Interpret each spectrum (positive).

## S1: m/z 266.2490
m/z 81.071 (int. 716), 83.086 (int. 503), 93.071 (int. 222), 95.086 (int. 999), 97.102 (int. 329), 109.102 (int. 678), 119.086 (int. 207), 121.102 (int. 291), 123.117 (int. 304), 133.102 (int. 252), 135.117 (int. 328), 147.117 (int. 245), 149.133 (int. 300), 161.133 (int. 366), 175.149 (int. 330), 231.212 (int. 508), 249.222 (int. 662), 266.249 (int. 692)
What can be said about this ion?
Ion formula C17H32NO+; adduct and structure open. Retention time: 5.0 min.
Fragment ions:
81.071: C6H9+ loss of C11H23NO
83.086: C6H11+ loss of C11H21NO
93.071: C7H9+ loss of C10H23NO
95.086: C7H11+ loss of C10H21NO
97.102: C7H13+ loss of C10H19NO
109.102: C8H13+ loss of C9H19NO
119.086: C9H11+ loss of C8H21NO
121.102: C9H13+ loss of C8H19NO
123.117: C9H15+ loss of C8H17NO
133.102: C10H13+ loss of C7H19NO
135.117: C10H15+ loss of C7H17NO
149.133: C11H17+ loss of C6H15NO
231.212: C17H27+ loss of H2O + NH3
249.222: C17H29O+ loss of NH3
266.249: C17H32NO+ precursor

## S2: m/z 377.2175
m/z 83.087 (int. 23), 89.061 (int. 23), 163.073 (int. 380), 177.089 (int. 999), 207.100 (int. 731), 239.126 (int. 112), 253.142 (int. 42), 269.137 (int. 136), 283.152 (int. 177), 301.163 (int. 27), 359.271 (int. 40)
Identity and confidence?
Level 2: C14H28N6O6 | [M+H]+ | c1(N(CO)COC)nc(N(COC)COC)nc(N(COC)COC)n1. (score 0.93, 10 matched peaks). Retention time: 5.1 min.
Fragment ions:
163.073: C6H7N6+
177.089: C7H9N6+
207.100: C8H11N6O+ loss of C6H18O5
253.142: C9H21N2O6+ loss of C5H8N4
283.152: C11H19N6O3+ loss of C3H10O3
301.163: C11H21N6O4+ loss of C3H8O2

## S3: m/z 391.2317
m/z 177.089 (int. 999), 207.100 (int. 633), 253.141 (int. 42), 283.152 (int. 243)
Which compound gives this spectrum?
C15H30N6O6, seen as [M+H]+. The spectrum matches Hexa(methoxymethyl)melamine, N(COC)(COC)c1nc(N(COC)COC)nc(N(COC)COC)n1 (MSI level 2). Compound class: Organic nitrogen compounds / Organonitrogen compounds. Retention time: 5.1 min.
Fragment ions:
177.089: C7H9N6+
253.141: C9H21N2O6+ loss of C6H10N4

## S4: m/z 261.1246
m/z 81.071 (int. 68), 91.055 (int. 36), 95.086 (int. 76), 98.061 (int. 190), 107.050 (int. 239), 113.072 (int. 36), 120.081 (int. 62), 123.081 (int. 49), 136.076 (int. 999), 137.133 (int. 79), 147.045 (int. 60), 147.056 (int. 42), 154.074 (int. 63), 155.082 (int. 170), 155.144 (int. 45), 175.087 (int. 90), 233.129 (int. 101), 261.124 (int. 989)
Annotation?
C14H16N2O3, [M+H]+: cyclo(tyrosyl-prolyl) or an isomer (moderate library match). O=C1C(Cc2ccc(O)cc2)N=C(O)C2CCCN12. (Organic acids and derivatives > Carboxylic acids and derivatives). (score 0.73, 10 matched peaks). Retention time: 5.1 min.
Fragment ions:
98.061: C5H8NO+ loss of C9H9NO2
107.050: C7H7O+ loss of C7H10N2O2
113.072: C5H9N2O+ loss of C9H8O2
136.076: C8H10NO+ loss of C6H7NO2
147.045: C9H7O2+ loss of C5H10N2O
155.082: C7H11N2O2+ loss of C7H6O
233.129: C13H17N2O2+ loss of CO
261.124: C14H17N2O3+ precursor

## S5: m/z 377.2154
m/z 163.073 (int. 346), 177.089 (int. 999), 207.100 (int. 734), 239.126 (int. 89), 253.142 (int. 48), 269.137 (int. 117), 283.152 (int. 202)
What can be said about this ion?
C14H28N6O6, [M+H]+, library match (level 2). SMILES COCN(CO)c1nc(N(COC)COC)nc(N(COC)COC)n1. Retention time: 5.2 min.
Fragment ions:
163.073: C6H7N6+
177.089: C7H9N6+
207.100: C8H11N6O+ loss of C6H18O5
283.152: C11H19N6O3+ loss of C3H10O3

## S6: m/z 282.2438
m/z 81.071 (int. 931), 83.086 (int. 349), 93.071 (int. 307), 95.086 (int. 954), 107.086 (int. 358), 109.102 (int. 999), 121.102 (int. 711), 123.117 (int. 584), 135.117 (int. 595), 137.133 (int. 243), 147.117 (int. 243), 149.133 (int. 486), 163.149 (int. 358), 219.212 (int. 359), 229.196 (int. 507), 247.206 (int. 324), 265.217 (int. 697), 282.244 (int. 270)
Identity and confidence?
Ion formula C17H32NO2+; adduct and structure open. Retention time: 5.2 min.
Fragment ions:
81.071: C6H9+
83.086: C6H11+ loss of C11H21NO2
93.071: C7H9+ loss of C10H23NO2
95.086: C7H11+ loss of C10H21NO2
107.086: C8H11+ loss of C9H21NO2
109.102: C8H13+ loss of C9H19NO2
121.102: C9H13+ loss of C8H19NO2
123.117: C9H15+ loss of C8H17NO2
135.117: C10H15+ loss of C7H17NO2
137.133: C10H17+ loss of C7H15NO2
147.117: C11H15+ loss of C6H17NO2
149.133: C11H17+ loss of C6H15NO2
163.149: C12H19+ loss of C5H13NO2
219.212: C16H27+ loss of CH5NO2
229.196: C17H25+ loss of 2 H2O + NH3
247.206: C17H27O+ loss of H2O + NH3
265.217: C17H29O2+ loss of NH3
282.244: C17H32NO2+ precursor

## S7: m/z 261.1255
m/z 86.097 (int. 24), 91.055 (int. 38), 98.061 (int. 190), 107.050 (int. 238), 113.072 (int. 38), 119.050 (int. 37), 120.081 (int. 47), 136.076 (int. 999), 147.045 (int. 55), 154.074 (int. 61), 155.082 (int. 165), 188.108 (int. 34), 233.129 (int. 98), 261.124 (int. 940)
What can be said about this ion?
C14H16N2O3, [M+H]+: cyclo(tyrosyl-prolyl) or an isomer (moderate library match). c1cc(CC2N=C(O)C3CCCN3C2=O)ccc1O. Class: Organic acids and derivatives > Carboxylic acids and derivatives. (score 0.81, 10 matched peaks). Retention time: 5.2 min.
Fragment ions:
98.061: C5H8NO+ loss of C9H9NO2
107.050: C7H7O+ loss of C7H10N2O2
113.072: C5H9N2O+ loss of C9H8O2
119.050: C8H7O+ loss of C6H10N2O2
136.076: C8H10NO+ loss of C6H7NO2
147.045: C9H7O2+ loss of C5H10N2O
155.082: C7H11N2O2+ loss of C7H6O
188.108: C12H14NO+ loss of C2H3NO2
233.129: C13H17N2O2+ loss of CO
261.124: C14H17N2O3+ precursor

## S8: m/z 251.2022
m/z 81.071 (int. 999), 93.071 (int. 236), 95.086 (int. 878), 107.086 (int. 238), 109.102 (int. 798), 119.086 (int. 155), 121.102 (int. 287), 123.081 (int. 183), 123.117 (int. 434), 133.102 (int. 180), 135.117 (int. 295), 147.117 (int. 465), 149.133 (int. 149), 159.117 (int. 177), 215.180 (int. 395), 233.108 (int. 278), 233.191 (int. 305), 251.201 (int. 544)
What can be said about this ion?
Ion formula C16H27O2+; adduct and structure open. Retention time: 5.3 min.
Fragment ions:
81.071: C6H9+ loss of C10H18O2
93.071: C7H9+ loss of C9H18O2
95.086: C7H11+ loss of C9H16O2
107.086: C8H11+ loss of C8H16O2
109.102: C8H13+ loss of C8H14O2
119.086: C9H11+ loss of C7H16O2
121.102: C9H13+ loss of C7H14O2
123.081: C8H11O+ loss of C8H16O
123.117: C9H15+ loss of C7H12O2
133.102: C10H13+ loss of C6H14O2
135.117: C10H15+ loss of C6H12O2
147.117: C11H15+ loss of C5H12O2
149.133: C11H17+ loss of C5H10O2
215.180: C16H23+ loss of 2 H2O
233.191: C16H25O+ loss of H2O
251.201: C16H27O2+ precursor

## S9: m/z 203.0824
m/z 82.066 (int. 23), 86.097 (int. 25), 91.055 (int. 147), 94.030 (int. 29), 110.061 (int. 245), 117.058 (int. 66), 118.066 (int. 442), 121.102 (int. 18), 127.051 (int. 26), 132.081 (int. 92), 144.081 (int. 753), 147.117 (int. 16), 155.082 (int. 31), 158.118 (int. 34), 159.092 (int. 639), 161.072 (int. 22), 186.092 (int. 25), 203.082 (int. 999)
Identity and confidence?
Ion formula C11H11N2O2+; adduct and structure open. Retention time: 5.3 min.
Fragment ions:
91.055: C7H7+ loss of C4H4N2O2
110.061: C6H8NO+ loss of C5H3NO
118.066: C8H8N+ loss of C3H3NO2
132.081: C9H10N+ loss of C2HNO2
144.081: C10H10N+ loss of CHNO2
159.092: C10H11N2+ loss of CO2
203.082: C11H11N2O2+ precursor

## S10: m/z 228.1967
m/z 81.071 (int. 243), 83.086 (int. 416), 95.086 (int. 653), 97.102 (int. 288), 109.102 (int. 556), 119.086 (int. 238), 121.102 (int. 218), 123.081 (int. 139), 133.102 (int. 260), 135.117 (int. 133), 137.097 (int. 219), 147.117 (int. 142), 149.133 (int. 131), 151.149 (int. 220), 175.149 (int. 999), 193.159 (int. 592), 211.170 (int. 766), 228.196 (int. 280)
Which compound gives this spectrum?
Ion formula C13H26NO2+; adduct and structure open. Class: Fatty Acyls. Retention time: 5.3 min.
Fragment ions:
81.071: C6H9+ loss of C7H17NO2
83.086: C6H11+ loss of C7H15NO2
95.086: C7H11+ loss of C6H15NO2
97.102: C7H13+ loss of C6H13NO2
109.102: C8H13+ loss of C5H13NO2
119.086: C9H11+ loss of C4H15NO2
121.102: C9H13+ loss of C4H13NO2
123.081: C8H11O+ loss of C5H15NO
133.102: C10H13+ loss of C3H13NO2
135.117: C10H15+ loss of C3H11NO2
147.117: C11H15+ loss of C2H11NO2
149.133: C11H17+ loss of C2H9NO2
151.149: C11H19+ loss of C2H7NO2
175.149: C13H19+ loss of 2 H2O + NH3
193.159: C13H21O+ loss of H2O + NH3
211.170: C13H23O2+ loss of NH3
228.196: C13H26NO2+ precursor

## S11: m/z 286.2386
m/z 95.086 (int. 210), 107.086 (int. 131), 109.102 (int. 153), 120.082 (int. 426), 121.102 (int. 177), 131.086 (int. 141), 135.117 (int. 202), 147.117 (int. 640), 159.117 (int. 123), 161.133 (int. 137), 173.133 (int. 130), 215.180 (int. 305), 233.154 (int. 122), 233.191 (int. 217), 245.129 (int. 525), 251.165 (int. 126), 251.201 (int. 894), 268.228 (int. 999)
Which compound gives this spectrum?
Ion formula C16H32NO3+; adduct and structure open. Retention time: 5.3 min.
Fragment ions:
95.086: C7H11+ loss of C9H21NO3
107.086: C8H11+ loss of C8H21NO3
109.102: C8H13+ loss of C8H19NO3
121.102: C9H13+ loss of C7H19NO3
131.086: C10H11+ loss of C6H21NO3
135.117: C10H15+ loss of C6H17NO3
147.117: C11H15+ loss of C5H17NO3
173.133: C13H17+ loss of C3H15NO3
215.180: C16H23+ loss of H9NO3
233.191: C16H25O+ loss of 2 H2O + NH3
251.201: C16H27O2+ loss of H2O + NH3
268.228: C16H30NO2+ loss of H2O

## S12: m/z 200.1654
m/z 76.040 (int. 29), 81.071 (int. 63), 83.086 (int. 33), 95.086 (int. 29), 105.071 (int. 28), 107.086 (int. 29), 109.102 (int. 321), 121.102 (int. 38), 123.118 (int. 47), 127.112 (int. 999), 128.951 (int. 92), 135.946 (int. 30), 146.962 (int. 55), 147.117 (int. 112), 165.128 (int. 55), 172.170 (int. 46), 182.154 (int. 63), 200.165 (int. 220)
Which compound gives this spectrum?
Ion formula C11H22NO2+; adduct and structure open. Retention time: 5.3 min.
Fragment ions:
81.071: C6H9+ loss of C5H13NO2
109.102: C8H13+ loss of C3H9NO2
123.118: C9H15+ loss of C2H7NO2
127.112: C8H15O+ loss of C3H7NO
147.117: C11H15+ loss of 2 H2O + NH3
165.128: C11H17O+ loss of H2O + NH3
172.170: C10H22NO+ loss of CO
182.154: C11H20NO+ loss of H2O
200.165: C11H22NO2+ precursor

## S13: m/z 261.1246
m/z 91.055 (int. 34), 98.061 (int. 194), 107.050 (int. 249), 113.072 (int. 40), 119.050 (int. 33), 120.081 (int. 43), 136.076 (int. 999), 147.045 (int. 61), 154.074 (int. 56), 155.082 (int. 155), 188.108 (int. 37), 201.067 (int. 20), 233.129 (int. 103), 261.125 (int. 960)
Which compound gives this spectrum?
[M+H]+ of C14H16N2O3. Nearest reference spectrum cyclo(tyrosyl-prolyl), O=C1C(Cc2ccc(O)cc2)N=C(O)C2CCCN12; the fit is partial, so an isomer is as likely. (Organic acids and derivatives / Carboxylic acids and derivatives). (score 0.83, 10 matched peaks). Retention time: 5.4 min.
Fragment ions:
98.061: C5H8NO+ loss of C9H9NO2
107.050: C7H7O+ loss of C7H10N2O2
113.072: C5H9N2O+ loss of C9H8O2
119.050: C8H7O+ loss of C6H10N2O2
136.076: C8H10NO+ loss of C6H7NO2
147.045: C9H7O2+ loss of C5H10N2O
155.082: C7H11N2O2+ loss of C7H6O
188.108: C12H14NO+ loss of C2H3NO2
233.129: C13H17N2O2+ loss of CO
261.125: C14H17N2O3+ precursor

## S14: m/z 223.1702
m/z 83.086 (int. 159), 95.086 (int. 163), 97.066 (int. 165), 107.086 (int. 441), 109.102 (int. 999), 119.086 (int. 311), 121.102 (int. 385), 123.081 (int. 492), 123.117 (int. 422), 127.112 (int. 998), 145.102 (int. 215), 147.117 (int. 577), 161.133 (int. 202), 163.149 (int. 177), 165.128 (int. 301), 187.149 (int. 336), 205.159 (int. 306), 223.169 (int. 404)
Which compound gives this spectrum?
Likely formula C14H22O2 ([M+H]+, ion C14H23O2+). Retention time: 5.4 min.
Fragment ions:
83.086: C6H11+ loss of C8H12O2
95.086: C7H11+ loss of C7H12O2
97.066: C6H9O+ loss of C8H14O
107.086: C8H11+ loss of C6H12O2
109.102: C8H13+ loss of C6H10O2
119.086: C9H11+ loss of C5H12O2
121.102: C9H13+ loss of C5H10O2
123.081: C8H11O+ loss of C6H12O
123.117: C9H15+ loss of C5H8O2
127.112: C8H15O+ loss of C6H8O
145.102: C11H13+ loss of C3H10O2
147.117: C11H15+ loss of C3H8O2
161.133: C12H17+ loss of C2H6O2
163.149: C12H19+ loss of C2H4O2
165.128: C11H17O+ loss of C3H6O
187.149: C14H19+ loss of 2 H2O
205.159: C14H21O+ loss of H2O
223.169: C14H23O2+ precursor

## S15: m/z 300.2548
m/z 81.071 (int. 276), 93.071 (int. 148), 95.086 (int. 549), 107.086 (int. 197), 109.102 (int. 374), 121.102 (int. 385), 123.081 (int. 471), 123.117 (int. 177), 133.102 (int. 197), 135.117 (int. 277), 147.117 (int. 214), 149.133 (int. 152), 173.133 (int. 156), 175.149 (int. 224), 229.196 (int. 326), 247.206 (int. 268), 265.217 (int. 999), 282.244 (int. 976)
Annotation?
Ion formula C17H34NO3+; adduct and structure open. Retention time: 5.4 min.
Fragment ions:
81.071: C6H9+
93.071: C7H9+
95.086: C7H11+
107.086: C8H11+ loss of C9H23NO3
109.102: C8H13+ loss of C9H21NO3
121.102: C9H13+ loss of C8H21NO3
123.081: C8H11O+ loss of C9H23NO2
123.117: C9H15+ loss of C8H19NO3
133.102: C10H13+ loss of C7H21NO3
135.117: C10H15+ loss of C7H19NO3
147.117: C11H15+ loss of C6H19NO3
149.133: C11H17+ loss of C6H17NO3
229.196: C17H25+ loss of H9NO3
247.206: C17H27O+ loss of 2 H2O + NH3
265.217: C17H29O2+ loss of H2O + NH3
282.244: C17H32NO2+ loss of H2O

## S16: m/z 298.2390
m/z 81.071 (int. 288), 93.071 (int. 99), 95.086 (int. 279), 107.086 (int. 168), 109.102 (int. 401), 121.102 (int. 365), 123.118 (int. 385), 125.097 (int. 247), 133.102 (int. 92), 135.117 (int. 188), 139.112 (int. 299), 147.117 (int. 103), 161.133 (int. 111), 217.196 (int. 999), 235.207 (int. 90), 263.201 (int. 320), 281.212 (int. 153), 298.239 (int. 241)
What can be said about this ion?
Ion formula C17H32NO3+; adduct and structure open. Retention time: 5.4 min.
Fragment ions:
81.071: C6H9+
93.071: C7H9+
95.086: C7H11+
107.086: C8H11+ loss of C9H21NO3
109.102: C8H13+ loss of C9H19NO3
121.102: C9H13+ loss of C8H19NO3
123.118: C9H15+ loss of C8H17NO3
125.097: C8H13O+ loss of C9H19NO2
133.102: C10H13+ loss of C7H19NO3
135.117: C10H15+ loss of C7H17NO3
139.112: C9H15O+ loss of C8H17NO2
147.117: C11H15+ loss of C6H17NO3
161.133: C12H17+ loss of C5H15NO3
217.196: C16H25+ loss of CH7NO3
235.207: C16H27O+ loss of CH5NO2
263.201: C17H27O2+ loss of H2O + NH3
281.212: C17H29O3+ loss of NH3
298.239: C17H32NO3+ precursor

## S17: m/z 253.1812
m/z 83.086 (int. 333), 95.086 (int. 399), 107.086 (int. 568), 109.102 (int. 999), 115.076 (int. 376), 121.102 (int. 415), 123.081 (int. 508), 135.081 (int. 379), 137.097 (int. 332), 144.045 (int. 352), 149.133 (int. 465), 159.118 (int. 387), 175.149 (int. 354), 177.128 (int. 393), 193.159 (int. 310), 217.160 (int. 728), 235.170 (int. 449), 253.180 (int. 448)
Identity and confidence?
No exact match. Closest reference: 5-hydroxyculmorin, CC1(C)C(O)CCC2(C)C3C(O)CC2(C)C(O)C31 ([M+H-H2O]+ 237.1849), shifted by +15.9949 (+O). 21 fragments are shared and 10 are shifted. Ion formula C15H25O3+. The scaffold is a hypothesis. Retention time: 5.4 min.
Fragment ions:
83.086: C6H11+ loss of C9H14O3
95.086: C7H11+ loss of C8H14O3
107.086: C8H11+ loss of C7H14O3
109.102: C8H13+ loss of C7H12O3
121.102: C9H13+ loss of C6H12O3
123.081: C8H11O+ loss of C7H14O2
135.081: C9H11O+ loss of C6H14O2
137.097: C9H13O+ loss of C6H12O2
149.133: C11H17+ loss of C4H8O3
159.118: C12H15+ loss of C3H10O3
175.149: C13H19+ loss of C2H6O3
177.128: C12H17O+ loss of C3H8O2
193.159: C13H21O+ loss of C2H4O2
217.160: C15H21O+ loss of 2 H2O
235.170: C15H23O2+ loss of H2O
253.180: C15H25O3+ precursor

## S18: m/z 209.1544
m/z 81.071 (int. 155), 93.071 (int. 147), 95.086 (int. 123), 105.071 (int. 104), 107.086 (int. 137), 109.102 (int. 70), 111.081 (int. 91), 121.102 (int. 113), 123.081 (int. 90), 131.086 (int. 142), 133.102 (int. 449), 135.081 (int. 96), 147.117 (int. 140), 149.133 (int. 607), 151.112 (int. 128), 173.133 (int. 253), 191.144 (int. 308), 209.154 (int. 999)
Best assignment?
Ion formula C13H21O2+; adduct and structure open. Retention time: 5.4 min.
Fragment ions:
81.071: C6H9+ loss of C7H12O2
93.071: C7H9+ loss of C6H12O2
95.086: C7H11+ loss of C6H10O2
105.071: C8H9+ loss of C5H12O2
107.086: C8H11+ loss of C5H10O2
109.102: C8H13+ loss of C5H8O2
111.081: C7H11O+ loss of C6H10O
121.102: C9H13+ loss of C4H8O2
123.081: C8H11O+ loss of C5H10O
131.086: C10H11+ loss of C3H10O2
133.102: C10H13+ loss of C3H8O2
135.081: C9H11O+ loss of C4H10O
147.117: C11H15+ loss of C2H6O2
149.133: C11H17+ loss of C2H4O2
151.112: C10H15O+ loss of C3H6O
173.133: C13H17+ loss of 2 H2O
191.144: C13H19O+ loss of H2O
209.154: C13H21O2+ precursor

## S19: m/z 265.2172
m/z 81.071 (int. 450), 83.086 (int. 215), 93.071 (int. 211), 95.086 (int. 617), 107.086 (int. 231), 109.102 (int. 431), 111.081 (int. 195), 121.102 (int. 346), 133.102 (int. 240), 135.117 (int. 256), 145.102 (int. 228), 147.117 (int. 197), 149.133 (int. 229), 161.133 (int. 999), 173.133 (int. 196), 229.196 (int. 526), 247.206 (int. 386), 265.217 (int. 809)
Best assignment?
Ion formula C17H29O2+; adduct and structure open. Retention time: 5.4 min.
Fragment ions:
81.071: C6H9+ loss of C11H20O2
83.086: C6H11+ loss of C11H18O2
93.071: C7H9+ loss of C10H20O2
95.086: C7H11+ loss of C10H18O2
107.086: C8H11+ loss of C9H18O2
109.102: C8H13+ loss of C9H16O2
111.081: C7H11O+ loss of C10H18O
121.102: C9H13+ loss of C8H16O2
133.102: C10H13+ loss of C7H16O2
135.117: C10H15+ loss of C7H14O2
145.102: C11H13+ loss of C6H16O2
147.117: C11H15+ loss of C6H14O2
149.133: C11H17+ loss of C6H12O2
161.133: C12H17+ loss of C5H12O2
229.196: C17H25+ loss of 2 H2O
247.206: C17H27O+ loss of H2O
265.217: C17H29O2+ precursor

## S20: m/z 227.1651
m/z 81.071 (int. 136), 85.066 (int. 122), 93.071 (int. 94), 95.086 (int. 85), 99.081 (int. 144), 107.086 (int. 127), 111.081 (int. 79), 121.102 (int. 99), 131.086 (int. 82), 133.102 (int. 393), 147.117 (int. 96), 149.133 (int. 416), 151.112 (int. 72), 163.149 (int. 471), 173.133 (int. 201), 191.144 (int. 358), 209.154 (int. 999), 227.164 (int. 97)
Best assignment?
Ion formula C13H23O3+; adduct and structure open. Retention time: 5.4 min.
Fragment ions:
81.071: C6H9+ loss of C7H14O3
85.066: C5H9O+ loss of C8H14O2
93.071: C7H9+ loss of C6H14O3
95.086: C7H11+ loss of C6H12O3
99.081: C6H11O+ loss of C7H12O2
107.086: C8H11+ loss of C5H12O3
111.081: C7H11O+ loss of C6H12O2
121.102: C9H13+ loss of C4H10O3
131.086: C10H11+ loss of C3H12O3
133.102: C10H13+ loss of C3H10O3
147.117: C11H15+ loss of C2H8O3
149.133: C11H17+ loss of C2H6O3
151.112: C10H15O+ loss of C3H8O2
163.149: C12H19+ loss of CH2O2 + H2O
173.133: C13H17+ loss of 3 H2O
191.144: C13H19O+ loss of 2 H2O
209.154: C13H21O2+ loss of H2O
227.164: C13H23O3+ precursor

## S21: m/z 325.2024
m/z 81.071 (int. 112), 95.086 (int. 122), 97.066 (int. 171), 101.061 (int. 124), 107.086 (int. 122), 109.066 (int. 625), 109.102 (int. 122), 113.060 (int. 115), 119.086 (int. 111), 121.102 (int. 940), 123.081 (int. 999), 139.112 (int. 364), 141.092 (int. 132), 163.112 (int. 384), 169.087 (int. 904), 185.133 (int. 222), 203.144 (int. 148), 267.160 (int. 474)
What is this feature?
Ion formula C18H29O5+; adduct and structure open. Retention time: 5.5 min.
Fragment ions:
81.071: C6H9+
95.086: C7H11+
97.066: C6H9O+
101.061: C5H9O2+
107.086: C8H11+
109.066: C7H9O+
109.102: C8H13+
113.060: C6H9O2+
119.086: C9H11+
121.102: C9H13+
123.081: C8H11O+
139.112: C9H15O+ loss of C9H14O4
141.092: C8H13O2+ loss of C10H16O3
163.112: C11H15O+ loss of C7H14O4
169.087: C9H13O3+ loss of C9H16O2
203.144: C14H19O+ loss of C4H10O4
267.160: C15H23O4+ loss of C3H6O

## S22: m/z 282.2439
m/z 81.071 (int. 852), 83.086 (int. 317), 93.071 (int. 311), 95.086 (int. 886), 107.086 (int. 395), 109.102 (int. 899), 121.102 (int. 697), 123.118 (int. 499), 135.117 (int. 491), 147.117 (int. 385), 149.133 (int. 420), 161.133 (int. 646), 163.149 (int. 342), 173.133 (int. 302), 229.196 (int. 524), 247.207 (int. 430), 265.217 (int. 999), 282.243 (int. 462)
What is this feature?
Ion formula C17H32NO2+; adduct and structure open. Retention time: 5.5 min.
Fragment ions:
81.071: C6H9+
83.086: C6H11+ loss of C11H21NO2
93.071: C7H9+ loss of C10H23NO2
95.086: C7H11+ loss of C10H21NO2
107.086: C8H11+ loss of C9H21NO2
109.102: C8H13+ loss of C9H19NO2
121.102: C9H13+ loss of C8H19NO2
123.118: C9H15+ loss of C8H17NO2
135.117: C10H15+ loss of C7H17NO2
147.117: C11H15+ loss of C6H17NO2
149.133: C11H17+ loss of C6H15NO2
163.149: C12H19+ loss of C5H13NO2
229.196: C17H25+ loss of 2 H2O + NH3
247.207: C17H27O+ loss of H2O + NH3
265.217: C17H29O2+ loss of NH3
282.243: C17H32NO2+ precursor

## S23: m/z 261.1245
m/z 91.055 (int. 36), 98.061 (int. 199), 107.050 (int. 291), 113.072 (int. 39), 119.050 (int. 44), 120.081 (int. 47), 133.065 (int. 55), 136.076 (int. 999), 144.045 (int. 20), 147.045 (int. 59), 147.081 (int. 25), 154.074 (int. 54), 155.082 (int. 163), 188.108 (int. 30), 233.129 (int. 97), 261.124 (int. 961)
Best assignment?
Tentative: cyclo(tyrosyl-prolyl) (C14H16N2O3, [M+H]+), O=C1C(Cc2ccc(O)cc2)N=C(O)C2CCCN12, or a close isomer. Belongs to Organic acids and derivatives > Carboxylic acids and derivatives. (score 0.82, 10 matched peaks). Retention time: 5.5 min.
Fragment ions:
98.061: C5H8NO+ loss of C9H9NO2
107.050: C7H7O+ loss of C7H10N2O2
113.072: C5H9N2O+ loss of C9H8O2
119.050: C8H7O+ loss of C6H10N2O2
136.076: C8H10NO+ loss of C6H7NO2
147.045: C9H7O2+ loss of C5H10N2O
155.082: C7H11N2O2+ loss of C7H6O
188.108: C12H14NO+ loss of C2H3NO2
233.129: C13H17N2O2+ loss of CO
261.124: C14H17N2O3+ precursor

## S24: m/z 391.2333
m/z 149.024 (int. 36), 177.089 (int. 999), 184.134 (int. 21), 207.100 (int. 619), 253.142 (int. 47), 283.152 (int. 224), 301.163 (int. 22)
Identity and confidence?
Neutral formula C15H30N6O6 ([M+H]+); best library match Hexa(methoxymethyl)melamine, SMILES COCN(COC)c1nc(N(COC)COC)nc(N(COC)COC)n1. (Organic nitrogen compounds > Organonitrogen compounds). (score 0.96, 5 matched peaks). Retention time: 5.5 min.
Fragment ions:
177.089: C7H9N6+
207.100: C8H11N6O+ loss of C7H20O5
253.142: C9H21N2O6+ loss of C6H10N4
301.163: C11H21N6O4+ loss of C4H10O2

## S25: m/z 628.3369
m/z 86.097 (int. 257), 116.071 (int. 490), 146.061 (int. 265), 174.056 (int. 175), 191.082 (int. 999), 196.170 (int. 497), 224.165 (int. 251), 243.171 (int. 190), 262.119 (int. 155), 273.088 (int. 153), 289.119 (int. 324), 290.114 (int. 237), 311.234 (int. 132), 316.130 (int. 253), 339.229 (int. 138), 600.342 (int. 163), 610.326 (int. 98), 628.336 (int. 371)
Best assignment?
Likely formula C32H45N5O8 ([M+H]+, ion C32H46N5O8+). Class: Peptidomimetics. Retention time: 5.5 min.
Fragment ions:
86.097: C5H12N+
116.071: C5H10NO2+
146.061: C9H8NO+
174.056: C10H8NO2+
191.082: C10H11N2O2+
196.170: C12H22NO+
224.165: C13H22NO2+
243.171: C12H23N2O3+
262.119: C13H16N3O3+
273.088: C14H13N2O4+
289.119: C15H17N2O4+
290.114: C14H16N3O4+
311.234: C17H31N2O3+
316.130: C16H18N3O4+
339.229: C18H31N2O4+
600.342: C31H46N5O7+ loss of CO
610.326: C32H44N5O7+ loss of H2O
628.336: C32H46N5O8+ precursor

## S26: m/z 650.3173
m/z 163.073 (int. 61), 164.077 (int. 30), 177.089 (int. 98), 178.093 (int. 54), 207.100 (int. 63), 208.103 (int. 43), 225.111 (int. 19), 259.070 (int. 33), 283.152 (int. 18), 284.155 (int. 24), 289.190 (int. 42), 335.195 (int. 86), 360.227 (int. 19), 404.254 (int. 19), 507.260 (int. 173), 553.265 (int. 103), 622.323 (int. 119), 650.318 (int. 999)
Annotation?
Likely formula C32H45N5O8 ([M+Na]+, ion C32H45N5NaO8+). This ion alone may not settle the call. Retention time: 5.5 min.
Fragment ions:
163.073: C8H12NaO2+
177.089: C9H14NaO2+
207.100: C10H16NaO3+
225.111: C10H18NaO4+
259.070: C11H12N2NaO4+
289.190: C15H26N2NaO2+
507.260: C26H36N4NaO5+ loss of C6H9NO3
553.265: C27H38N4NaO7+ loss of C5H7NO
622.323: C31H45N5NaO7+ loss of CO
650.318: C32H45N5NaO8+ precursor

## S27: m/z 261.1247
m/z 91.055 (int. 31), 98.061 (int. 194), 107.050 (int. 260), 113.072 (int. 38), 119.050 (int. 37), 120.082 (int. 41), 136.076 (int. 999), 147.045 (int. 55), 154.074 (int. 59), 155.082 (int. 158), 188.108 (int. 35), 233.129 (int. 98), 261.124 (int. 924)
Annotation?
Tentative: cyclo(tyrosyl-prolyl) (C14H16N2O3, [M+H]+), O=C1C(Cc2ccc(O)cc2)N=C(O)C2CCCN12, or a close isomer. (Organic acids and derivatives > Carboxylic acids and derivatives). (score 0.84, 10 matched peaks). Retention time: 5.6 min.
Fragment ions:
98.061: C5H8NO+ loss of C9H9NO2
107.050: C7H7O+ loss of C7H10N2O2
113.072: C5H9N2O+ loss of C9H8O2
119.050: C8H7O+ loss of C6H10N2O2
136.076: C8H10NO+ loss of C6H7NO2
147.045: C9H7O2+ loss of C5H10N2O
155.082: C7H11N2O2+ loss of C7H6O
188.108: C12H14NO+ loss of C2H3NO2
233.129: C13H17N2O2+ loss of CO
261.124: C14H17N2O3+ precursor

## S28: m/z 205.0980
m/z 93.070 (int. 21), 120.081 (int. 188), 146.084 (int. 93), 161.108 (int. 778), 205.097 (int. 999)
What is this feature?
Likely formula C11H12N2O2 ([M+H]+, ion C11H13N2O2+). Retention time: 5.6 min.
Fragment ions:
120.081: C8H10N+ loss of C3H3NO2
146.084: C9H10N2+•
161.108: C10H13N2+ loss of CO2
205.097: C11H13N2O2+ precursor
Ranked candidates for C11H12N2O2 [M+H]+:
methyl 5,6-dimethylbenzimidazole-1-carboxylate, COC(=O)n1cnc2cc(C)c(C)cc21 0.40
Cc1cc2nc(C)n(C(=O)O)c2cc1C (in silico) 0.04
none of these 0.56

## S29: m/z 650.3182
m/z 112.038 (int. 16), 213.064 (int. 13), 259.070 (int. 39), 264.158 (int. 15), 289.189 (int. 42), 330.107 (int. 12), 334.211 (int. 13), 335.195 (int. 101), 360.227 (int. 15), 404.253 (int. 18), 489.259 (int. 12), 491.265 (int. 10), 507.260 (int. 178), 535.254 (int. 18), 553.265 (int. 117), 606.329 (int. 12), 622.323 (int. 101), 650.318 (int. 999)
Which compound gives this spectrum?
Likely formula C32H45N5O8 ([M+Na]+, ion C32H45N5NaO8+). This ion alone may not settle the call. Retention time: 5.6 min.
Fragment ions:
112.038: C3H7NNaO2+
213.064: C10H10N2NaO2+
259.070: C11H12N2NaO4+
360.227: C18H31N3NaO3+
489.259: C24H38N2NaO7+ loss of C8H7N3O
507.260: C26H36N4NaO5+ loss of C6H9NO3
535.254: C27H36N4NaO6+ loss of C5H9NO2
553.265: C27H38N4NaO7+ loss of C5H7NO
606.329: C31H45N5NaO6+ loss of CO2
622.323: C31H45N5NaO7+ loss of CO
650.318: C32H45N5NaO8+ precursor

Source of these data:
The study covers: Epicoccum, Bacillus
Instrument: Q Exactive
Preparation in this study: Crude extracts of 1 L cultures grown for 1 week; analysed on a Q Exactive mass spectrometer.
Time: 1 week
Material: crude extract of culture
Project: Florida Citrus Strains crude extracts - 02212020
Keywords: citrus
